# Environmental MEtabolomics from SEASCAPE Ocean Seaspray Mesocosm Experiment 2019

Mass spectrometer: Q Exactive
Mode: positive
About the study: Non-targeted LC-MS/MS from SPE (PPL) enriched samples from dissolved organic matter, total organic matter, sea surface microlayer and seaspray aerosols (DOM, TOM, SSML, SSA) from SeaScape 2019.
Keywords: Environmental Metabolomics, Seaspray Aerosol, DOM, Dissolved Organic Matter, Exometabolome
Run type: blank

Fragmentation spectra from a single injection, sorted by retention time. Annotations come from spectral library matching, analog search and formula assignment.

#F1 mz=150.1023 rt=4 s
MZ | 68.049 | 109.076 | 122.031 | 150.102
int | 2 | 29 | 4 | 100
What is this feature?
Composition C8H12N3+; not identified further. (p = 0.99).
Peak assignments: m/z 68.049 C4H6N+ (C4H6N2 lost); m/z 109.076 C6H9N2+ (C2H3N lost); m/z 150.102 C8H12N3+ (precursor)

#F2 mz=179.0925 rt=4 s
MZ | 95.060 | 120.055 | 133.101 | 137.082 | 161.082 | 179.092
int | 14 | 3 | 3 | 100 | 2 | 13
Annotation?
Composition C8H11N4O+; not identified further. (p = 1.00).
Peak assignments: m/z 95.060 C5H7N2+ (C3H4N2O lost); m/z 137.082 C6H9N4+ (C2H2O lost); m/z 179.092 C8H11N4O+ (precursor)

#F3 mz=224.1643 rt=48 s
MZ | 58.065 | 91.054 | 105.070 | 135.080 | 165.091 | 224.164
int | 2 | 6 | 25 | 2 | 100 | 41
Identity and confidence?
Composition C13H22NO2+; not identified further. (p = 1.00).
Peak assignments: m/z 91.054 C7H7+ (C6H15NO2 lost); m/z 105.070 C8H9+ (C5H13NO2 lost); m/z 165.091 C10H13O2+ (C3H9N lost); m/z 224.164 C13H22NO2+ (precursor)

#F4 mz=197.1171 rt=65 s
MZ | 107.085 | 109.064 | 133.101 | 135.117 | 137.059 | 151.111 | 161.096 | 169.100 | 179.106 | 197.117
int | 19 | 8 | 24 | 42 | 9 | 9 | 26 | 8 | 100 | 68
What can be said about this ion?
Level 3: C11H16O3 | [M+H]+ | Loliolide or isomer | CC1(C)CC(O)CC2(C)OC(=O)C=C12.
Peak assignments: m/z 107.085 C8H11+ (C3H6O3 lost); m/z 109.064 C7H9O+ (C4H8O2 lost); m/z 133.101 C10H13+ (CH2O2 + H2O lost); m/z 135.117 C10H15+ (CH2O3 lost); m/z 137.059 C8H9O2+ (C3H8O lost); m/z 151.111 C10H15O+ (CH2O2 lost); m/z 161.096 C11H13O+ (2 H2O lost); m/z 179.106 C11H15O2+ (H2O lost); m/z 197.117 C11H17O3+ (precursor)

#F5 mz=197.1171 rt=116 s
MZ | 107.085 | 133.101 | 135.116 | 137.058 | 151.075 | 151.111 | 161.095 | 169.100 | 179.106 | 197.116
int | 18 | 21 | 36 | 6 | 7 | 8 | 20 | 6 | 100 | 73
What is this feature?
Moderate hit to Loliolide, CC1(C)CC(O)CC2(C)OC(=O)C=C12; C11H16O3 as [M+H]+. The formula is firmer than the structure.
Peak assignments: m/z 107.085 C8H11+ (C3H6O3 lost); m/z 133.101 C10H13+ (CH2O2 + H2O lost); m/z 135.116 C10H15+ (CH2O3 lost); m/z 151.075 C9H11O2+ (C2H6O lost); m/z 151.111 C10H15O+ (CH2O2 lost); m/z 161.095 C11H13O+ (2 H2O lost); m/z 179.106 C11H15O2+ (H2O lost); m/z 197.116 C11H17O3+ (precursor)

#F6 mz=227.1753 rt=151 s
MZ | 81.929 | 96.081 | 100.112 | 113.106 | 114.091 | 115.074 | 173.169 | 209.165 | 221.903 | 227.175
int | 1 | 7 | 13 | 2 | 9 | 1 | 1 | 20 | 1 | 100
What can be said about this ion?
Composition C12H23N2O2+; not identified further. (p = 0.99).
Peak assignments: m/z 96.081 C6H10N+ (C6H13NO2 lost); m/z 100.112 C6H14N+ (C6H9NO2 lost); m/z 113.106 C6H13N2+ (C6H10O2 lost); m/z 114.091 C6H12NO+ (C6H11NO lost); m/z 115.074 C6H11O2+ (C6H12N2 lost); m/z 209.165 C12H21N2O+ (H2O lost); m/z 227.175 C12H23N2O2+ (precursor)

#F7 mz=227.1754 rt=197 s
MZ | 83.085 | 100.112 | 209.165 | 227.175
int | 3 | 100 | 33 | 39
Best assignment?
Composition C12H23N2O2+; not identified further. (p = 1.00).
Peak assignments: m/z 100.112 C6H14N+ (C6H9NO2 lost); m/z 209.165 C12H21N2O+ (H2O lost); m/z 227.175 C12H23N2O2+ (precursor)

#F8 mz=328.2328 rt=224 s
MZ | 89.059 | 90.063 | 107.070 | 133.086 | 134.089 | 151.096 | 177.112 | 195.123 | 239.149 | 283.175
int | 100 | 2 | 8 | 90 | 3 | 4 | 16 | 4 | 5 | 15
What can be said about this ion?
Ion C14H34NO7+, likely [M+NH4]+ of C14H30O7; structure open. (p = 0.95).
Peak assignments: m/z 89.059 C4H9O2+; m/z 107.070 C4H11O3+; m/z 133.086 C6H13O3+ (C8H21NO4 lost); m/z 151.096 C6H15O4+ (C8H19NO3 lost); m/z 177.112 C8H17O4+ (C6H17NO3 lost); m/z 195.123 C8H19O5+ (C6H15NO2 lost); m/z 239.149 C10H23O6+ (C4H11NO lost); m/z 283.175 C12H27O7+ (C2H7N lost)
Ranked candidates for C14H30O7 [M+NH4]+: CCOCCOCCOCCOCCOCCOCCO 0.48; CCC(O)COCCOCCOCCOCCOCCO 0.03; not listed 0.49

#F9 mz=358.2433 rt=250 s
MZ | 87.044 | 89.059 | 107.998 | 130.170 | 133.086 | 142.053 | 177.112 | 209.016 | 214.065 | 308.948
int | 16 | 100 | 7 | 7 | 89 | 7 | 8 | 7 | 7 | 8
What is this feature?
Ion C15H36NO8+, likely [M+NH4]+ of C15H32O8; structure open. Class: Organooxygen compounds. (p = 0.95).
Peak assignments: m/z 87.044 C4H7O2+; m/z 89.059 C4H9O2+; m/z 133.086 C6H13O3+; m/z 177.112 C8H17O4+ (C7H19NO4 lost)
Ranked candidates for C15H32O8 [M+NH4]+: COCCOCCOCCOCCOCCOCCOCCO 0.30; OCCCOCCOCCOCCOCCOCCOCCO 0.19; CC(O)COCCOCCOCCOCCOCCOCCO 0.17; CC(CO)OCCOCCOCCOCCOCCOCCO (in silico) 0.03; not listed 0.31

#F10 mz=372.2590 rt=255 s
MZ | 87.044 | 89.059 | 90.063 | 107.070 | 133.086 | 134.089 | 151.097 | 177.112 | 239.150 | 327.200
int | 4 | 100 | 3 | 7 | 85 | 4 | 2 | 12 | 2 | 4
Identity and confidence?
Ion C16H38NO8+, likely [M+NH4]+ of C16H34O8; structure open. (p = 0.99).
Peak assignments: m/z 89.059 C4H9O2+; m/z 107.070 C4H11O3+; m/z 133.086 C6H13O3+; m/z 177.112 C8H17O4+ (C8H21NO4 lost); m/z 327.200 C14H31O8+ (C2H7N lost)
Ranked candidates for C16H34O8 [M+NH4]+: CCOCCOCCOCCOCCOCCOCCOCCO 0.30; not listed 0.70

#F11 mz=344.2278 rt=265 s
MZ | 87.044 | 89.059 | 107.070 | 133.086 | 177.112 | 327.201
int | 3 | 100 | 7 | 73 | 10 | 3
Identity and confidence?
heptaethylene glycol, OCCOCCOCCOCCOCCOCCOCCO; C14H30O8, [M+NH4]+. No standard was run. (p = 0.95).
Peak assignments: m/z 89.059 C4H9O2+ (piece *CCOCCO); m/z 107.070 C4H11O3+ (piece *OCCOCCO); m/z 133.086 C6H13O3+ (piece *CCOCCOCCO); m/z 177.112 C8H17O4+ (piece *CCOCCOCCOCCO)
Ranked candidates for C14H30O8 [M+NH4]+: heptaethylene glycol, OCCOCCOCCOCCOCCOCCOCCO 0.95; not listed 0.05

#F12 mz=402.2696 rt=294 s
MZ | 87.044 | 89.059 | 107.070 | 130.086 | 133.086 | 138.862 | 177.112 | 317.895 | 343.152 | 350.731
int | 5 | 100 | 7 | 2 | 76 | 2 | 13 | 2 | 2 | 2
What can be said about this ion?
Ion C17H40NO9+, likely [M+NH4]+ of C17H36O9; structure open. (p = 0.99).
Peak assignments: m/z 87.044 C4H7O2+; m/z 89.059 C4H9O2+; m/z 107.070 C4H11O3+; m/z 133.086 C6H13O3+; m/z 177.112 C8H17O4+
Ranked candidates for C17H36O9 [M+NH4]+: COCCOCCOCCOCCOCCOCCOCCOCCO 0.23; OCCOCCOCCOCCCOCCOCCOCCOCCO (in silico) 0.06; OCCOCCOCCCOCCOCCOCCOCCOCCO (in silico) 0.03; not listed 0.68

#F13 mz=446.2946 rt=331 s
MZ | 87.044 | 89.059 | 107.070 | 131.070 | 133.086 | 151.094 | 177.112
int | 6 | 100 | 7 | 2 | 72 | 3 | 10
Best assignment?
Ion C19H44NO10+, likely [M+NH4]+ of C19H40O10; structure open. (p = 0.97).
Peak assignments: m/z 87.044 C4H7O2+; m/z 89.059 C4H9O2+; m/z 107.070 C4H11O3+; m/z 133.086 C6H13O3+; m/z 177.112 C8H17O4+
Ranked candidates for C19H40O10 [M+NH4]+: CC(O)COCCOCCOCCOCCOCCOCCOCCOCCO 0.27; CC(CO)OCCOCCOCCOCCOCCOCCOCCOCCO (in silico) 0.09; nonaethylene glycol monomethyl ether, COCCOCCOCCOCCOCCOCCOCCOCCOCCO 0.07; OCCCOCCOCCOCCOCCOCCOCCOCCOCCO (in silico) 0.04; not listed 0.53

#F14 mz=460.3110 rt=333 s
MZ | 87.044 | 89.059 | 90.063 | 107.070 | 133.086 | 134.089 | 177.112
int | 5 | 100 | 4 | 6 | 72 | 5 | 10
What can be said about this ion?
Ion C20H46NO10+, likely [M+NH4]+ of C20H42O10; structure open. Class: Organooxygen compounds. (p = 0.98).
Peak assignments: m/z 87.044 C4H7O2+; m/z 89.059 C4H9O2+; m/z 107.070 C4H11O3+; m/z 133.086 C6H13O3+; m/z 177.112 C8H17O4+
Ranked candidates for C20H42O10 [M+NH4]+: OCCOCCOCCOCCOCCCCOCCOCCOCCOCCO 0.48; PEG-10EO, CCOCCOCCOCCOCCOCCOCCOCCOCCOCCO 0.08; not listed 0.44

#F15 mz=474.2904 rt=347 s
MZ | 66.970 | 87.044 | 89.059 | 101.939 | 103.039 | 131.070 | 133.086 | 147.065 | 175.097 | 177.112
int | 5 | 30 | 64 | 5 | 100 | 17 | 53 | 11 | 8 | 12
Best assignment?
Ion C20H44NO11+, likely [M+NH4]+ of C20H40O11; structure open. (p = 0.95).
Peak assignments: m/z 87.044 C4H7O2+; m/z 89.059 C4H9O2+; m/z 103.039 C4H7O3+; m/z 131.070 C6H11O3+; m/z 133.086 C6H13O3+; m/z 147.065 C6H11O4+; m/z 175.097 C8H15O4+; m/z 177.112 C8H17O4+
Ranked candidates for C20H40O11 [M+NH4]+: CCOC(=O)COCCOCCOCCOCCOCCOCCOCCOCCO (in silico) 0.19; not listed 0.81

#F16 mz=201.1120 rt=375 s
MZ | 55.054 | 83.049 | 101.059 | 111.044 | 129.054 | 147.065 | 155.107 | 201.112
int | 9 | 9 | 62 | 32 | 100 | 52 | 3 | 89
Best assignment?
Composition C10H17O4+; not identified further. (p = 1.00).
Peak assignments: m/z 55.054 C4H7+ (C6H10O4 lost); m/z 83.049 C5H7O+ (C5H10O3 lost); m/z 101.059 C5H9O2+ (C5H8O2 lost); m/z 111.044 C6H7O2+ (C4H10O2 lost); m/z 129.054 C6H9O3+ (C4H8O lost); m/z 147.065 C6H11O4+ (C4H6 lost); m/z 201.112 C10H17O4+ (precursor)

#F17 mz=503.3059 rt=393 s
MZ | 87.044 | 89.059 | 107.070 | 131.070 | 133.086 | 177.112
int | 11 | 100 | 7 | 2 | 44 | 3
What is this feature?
[M+H]+, C22H46O12, OCCOCCOCCOCCOCCOCCOCCOCCOCCOCCOCCO, undecaethylene glycol [level 2].
Peak assignments: m/z 87.044 C4H7O2+; m/z 89.059 C4H9O2+ (piece *CCOCCO); m/z 107.070 C4H11O3+ (piece *OCCOCCO); m/z 131.070 C6H11O3+; m/z 133.086 C6H13O3+ (piece *CCOCCOCCO); m/z 177.112 C8H17O4+ (piece *CCOCCOCCOCCO)

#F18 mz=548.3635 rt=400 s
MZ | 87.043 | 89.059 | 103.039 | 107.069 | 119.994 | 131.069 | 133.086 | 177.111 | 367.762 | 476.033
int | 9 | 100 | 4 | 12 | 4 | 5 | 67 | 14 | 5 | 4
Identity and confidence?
Ion C24H54NO12+, likely [M+NH4]+ of C24H50O12; structure open. (p = 0.93).
Peak assignments: m/z 87.043 C4H7O2+; m/z 89.059 C4H9O2+; m/z 103.039 C4H7O3+; m/z 107.069 C4H11O3+; m/z 131.069 C6H11O3+; m/z 133.086 C6H13O3+; m/z 177.111 C8H17O4+
Ranked candidates for C24H50O12 [M+NH4]+: CCOCCOCCOCCOCCOCCOCCOCCOCCOCCOCCOCCO (in silico) 0.13; not listed 0.87

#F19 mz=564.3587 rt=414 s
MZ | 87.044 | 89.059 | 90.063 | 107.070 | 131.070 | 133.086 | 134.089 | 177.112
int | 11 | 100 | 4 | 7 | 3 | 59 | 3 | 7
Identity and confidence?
[M+NH4]+ of C24H50O13. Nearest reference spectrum dodecaethylene glycol, OCCOCCOCCOCCOCCOCCOCCOCCOCCOCCOCCOCCO; the fit is partial, so an isomer is as likely.
Peak assignments: m/z 87.044 C4H7O2+; m/z 89.059 C4H9O2+; m/z 131.070 C6H11O3+; m/z 133.086 C6H13O3+; m/z 177.112 C8H17O4+

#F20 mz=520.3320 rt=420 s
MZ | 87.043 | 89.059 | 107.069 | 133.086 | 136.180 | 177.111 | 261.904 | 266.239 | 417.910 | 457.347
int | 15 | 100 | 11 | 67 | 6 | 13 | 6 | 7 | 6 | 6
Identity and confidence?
undecaethylene glycol, OCCOCCOCCOCCOCCOCCOCCOCCOCCOCCOCCO; C22H46O12, [M+NH4]+. No standard was run. (p = 0.94).
Peak assignments: m/z 87.043 C4H7O2+; m/z 89.059 C4H9O2+ (piece *CCOCCO); m/z 107.069 C4H11O3+ (piece *OCCOCCO); m/z 133.086 C6H13O3+ (piece *CCOCCOCCO)
Ranked candidates for C22H46O12 [M+NH4]+: undecaethylene glycol, OCCOCCOCCOCCOCCOCCOCCOCCOCCOCCOCCO 0.94; not listed 0.06

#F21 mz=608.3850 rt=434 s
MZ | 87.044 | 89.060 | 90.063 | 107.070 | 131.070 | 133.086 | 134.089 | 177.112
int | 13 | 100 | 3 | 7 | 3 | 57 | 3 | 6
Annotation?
[M+NH4]+ of C26H54O14. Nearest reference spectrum HO-PEG13-OH, OCCOCCOCCOCCOCCOCCOCCOCCOCCOCCOCCOCCOCCO; the fit is partial, so an isomer is as likely.
Peak assignments: m/z 87.044 C4H7O2+; m/z 89.060 C4H9O2+; m/z 133.086 C6H13O3+; m/z 177.112 C8H17O4+

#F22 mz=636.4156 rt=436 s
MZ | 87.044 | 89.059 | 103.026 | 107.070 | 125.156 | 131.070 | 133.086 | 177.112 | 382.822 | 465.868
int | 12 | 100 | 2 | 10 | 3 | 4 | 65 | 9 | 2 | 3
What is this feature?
Ion C28H62NO14+, likely [M+NH4]+ of C28H58O14; structure open. (p = 0.92).
Peak assignments: m/z 87.044 C4H7O2+; m/z 89.059 C4H9O2+; m/z 107.070 C4H11O3+; m/z 133.086 C6H13O3+; m/z 177.112 C8H17O4+
Ranked candidates for C28H58O14 [M+NH4]+: CCOCCOCCOCCOCCOCCOCCOCCOCCOCCOCCOCCOCCOCCO 0.19; OCCOCCOCCOCCOCCOCCOCCCCOCCOCCOCCOCCOCCOCCO (in silico) 0.13; not listed 0.68

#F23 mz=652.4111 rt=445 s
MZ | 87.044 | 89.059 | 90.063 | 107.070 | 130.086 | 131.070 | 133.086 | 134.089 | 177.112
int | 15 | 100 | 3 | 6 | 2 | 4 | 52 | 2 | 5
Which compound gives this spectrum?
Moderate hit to HO-PEG14-OH, OCCOCCOCCOCCOCCOCCOCCOCCOCCOCCOCCOCCOCCOCCO; C28H58O15 as [M+NH4]+. The formula is firmer than the structure.
Peak assignments: m/z 87.044 C4H7O2+; m/z 89.059 C4H9O2+; m/z 131.070 C6H11O3+; m/z 133.086 C6H13O3+; m/z 177.112 C8H17O4+

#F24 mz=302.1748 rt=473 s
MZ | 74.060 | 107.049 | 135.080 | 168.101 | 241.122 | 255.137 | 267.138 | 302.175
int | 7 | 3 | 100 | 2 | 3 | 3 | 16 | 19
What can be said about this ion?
Composition C18H24NO3+; not identified further. (p = 1.00).
Peak assignments: m/z 74.060 C3H8NO+; m/z 135.080 C9H11O+ (C9H13NO2 lost); m/z 267.138 C18H19O2+ (H2O + NH3 lost); m/z 302.175 C18H24NO3+ (precursor)

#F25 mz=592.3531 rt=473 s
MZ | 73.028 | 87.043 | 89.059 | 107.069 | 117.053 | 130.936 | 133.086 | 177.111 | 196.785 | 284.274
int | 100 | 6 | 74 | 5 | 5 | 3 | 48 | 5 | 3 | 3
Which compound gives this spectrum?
Ion C25H54NO14+, likely [M+NH4]+ of C25H50O14; structure open. Class: Carboxylic acids and derivatives. (p = 0.97).
Peak assignments: m/z 73.028 C3H5O2+; m/z 87.043 C4H7O2+; m/z 89.059 C4H9O2+; m/z 107.069 C4H11O3+; m/z 117.053 C5H9O3+; m/z 133.086 C6H13O3+; m/z 177.111 C8H17O4+
Ranked candidates for C25H50O14 [M+NH4]+: O=COCCOCCOCCOCCOCCOCCOCCOCCOCCOCCOCCOCCO (in silico) 0.19; COC(=O)COCCOCCOCCOCCOCCOCCOCCOCCOCCOCCOCCO 0.05; O=C(O)CCOCCOCCOCCOCCOCCOCCOCCOCCOCCOCCOCCO 0.04; not listed 0.72

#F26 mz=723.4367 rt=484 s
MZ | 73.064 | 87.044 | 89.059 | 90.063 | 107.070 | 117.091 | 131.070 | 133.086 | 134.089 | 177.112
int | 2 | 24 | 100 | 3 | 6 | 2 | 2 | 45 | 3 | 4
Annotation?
HO-PEG16-OH, OCCOCCOCCOCCOCCOCCOCCOCCOCCOCCOCCOCCOCCOCCOCCOCCO; C32H66O17, [M+H]+. No standard was run. Class: Organooxygen compounds. (p = 0.95).
Peak assignments: m/z 87.044 C4H7O2+; m/z 89.059 C4H9O2+ (piece *CCOCCO); m/z 107.070 C4H11O3+ (piece *OCCOCCO); m/z 133.086 C6H13O3+ (piece *CCOCCOCCO)
Ranked candidates for C32H66O17 [M+H]+: HO-PEG16-OH, OCCOCCOCCOCCOCCOCCOCCOCCOCCOCCOCCOCCOCCOCCOCCOCCO 0.95; not listed 0.05

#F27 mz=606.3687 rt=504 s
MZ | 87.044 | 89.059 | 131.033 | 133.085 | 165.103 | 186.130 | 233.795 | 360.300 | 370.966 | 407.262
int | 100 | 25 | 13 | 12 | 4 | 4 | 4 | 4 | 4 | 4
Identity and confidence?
Ion C26H56NO14+, likely [M+NH4]+ of C26H52O14; structure open. (p = 0.95).
Peak assignments: m/z 87.044 C4H7O2+; m/z 89.059 C4H9O2+; m/z 131.033 C5H7O4+; m/z 133.085 C6H13O3+
Ranked candidates for C26H52O14 [M+NH4]+: CC(=O)OCCOCCOCCOCCOCCOCCOCCOCCOCCOCCOCCOCCO (in silico) 0.23; not listed 0.77

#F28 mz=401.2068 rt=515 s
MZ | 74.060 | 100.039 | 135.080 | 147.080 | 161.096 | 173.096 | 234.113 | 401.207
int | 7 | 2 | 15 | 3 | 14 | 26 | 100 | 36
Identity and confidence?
Ion C22H29N2O5+, likely [M+H]+ of C22H28N2O5; structure open. (p = 0.88).
Peak assignments: m/z 74.060 C3H8NO+; m/z 135.080 C9H11O+; m/z 161.096 C11H13O+; m/z 173.096 C12H13O+; m/z 234.113 C13H16NO3+ (C9H13NO2 lost); m/z 401.207 C22H29N2O5+ (precursor)
Ranked candidates for C22H28N2O5 [M+H]+: CC(Cc1ccc(OCC2CNC(=O)O2)cc1)NCC(O)COc1ccccc1 (in silico) 0.20; not listed 0.80

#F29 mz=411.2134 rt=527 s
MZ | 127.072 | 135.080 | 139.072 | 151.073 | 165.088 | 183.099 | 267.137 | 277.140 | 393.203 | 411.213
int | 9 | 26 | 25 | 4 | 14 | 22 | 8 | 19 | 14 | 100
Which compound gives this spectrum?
Ion C21H27N6O3+, likely [M+H]+ of C21H26N6O3; structure open. (p = 0.91).
Peak assignments: m/z 135.080 C9H11O+; m/z 165.088 C6H9N6+; m/z 183.099 C6H11N6O+; m/z 277.140 C12H17N6O2+ (C9H10O lost); m/z 393.203 C21H25N6O2+ (H2O lost); m/z 411.213 C21H27N6O3+ (precursor)
Ranked candidates for C21H26N6O3 [M+H]+: CC(C)(c1ccc(O)cc1)c1ccc(OCC(O)CNc2nc(N)nc(N)n2)cc1 (in silico) 0.21; not listed 0.79

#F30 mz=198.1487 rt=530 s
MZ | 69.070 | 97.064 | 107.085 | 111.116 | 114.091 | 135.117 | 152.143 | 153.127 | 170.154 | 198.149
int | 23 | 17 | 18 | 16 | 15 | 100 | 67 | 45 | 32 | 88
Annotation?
Composition C11H20NO2+; not identified further. (p = 1.00).
Peak assignments: m/z 69.070 C5H9+ (C6H11NO2 lost); m/z 97.064 C6H9O+ (C5H11NO lost); m/z 107.085 C8H11+ (C3H9NO2 lost); m/z 111.116 C8H15+ (C3H5NO2 lost); m/z 114.091 C6H12NO+ (C5H8O lost); m/z 135.117 C10H15+ (CH5NO2 lost); m/z 152.143 C10H18N+ (CH2O2 lost); m/z 153.127 C10H17O+ (CH3NO lost); m/z 170.154 C10H20NO+ (CO lost); m/z 198.149 C11H20NO2+ (precursor)
